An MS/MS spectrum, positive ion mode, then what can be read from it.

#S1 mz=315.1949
67.0545:30[C5H7+] 69.0703:26[C5H9+] 81.0701:58[C6H9+] 93.0698:17[C7H9+] 95.0855:37[C7H11+] 109.1010:19[C8H13+] 121.1010:22[C9H13+] 123.1168:18[C9H15+] 128.1434:69 147.1166:19[C11H15+] 149.0597:32[C9H9O2+] 173.1322:20[C13H17+] 209.1326:82[C16H17+] 251.1788:100[C19H23+] 269.1891:28[C19H25O+] 279.2314:17 297.1844:31[C20H25O2+] 315.1943:19[C20H27O3+ precursor]
Annotation?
Ion formula C20H27O3+; adduct and structure open. Estimated probability 0.99. Eluted at 4.5 min.
Possible structures for C20H28O4 [M+H-H2O]+ (probability): CC(C)(O)c1ccc2c(c1)C(O)CC1C(C)(C(=O)O)CCCC21C, p=0.21; CC(C)c1ccc2c(c1)C(OO)CC1C(C)(C(=O)O)CCCC21C, p=0.08; C=C1C(=O)C23CCC4C(C)(C(=O)O)CCCC4(C)C2CCC1(O)C3, p=0.03; other, p=0.68

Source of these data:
Source: Rattus norvegicus
Mass spectrometer: maXis
Method: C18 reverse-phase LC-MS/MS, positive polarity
Material: feces
Data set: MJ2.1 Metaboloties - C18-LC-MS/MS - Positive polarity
Tags: MJ2.1 metabolites
Accession: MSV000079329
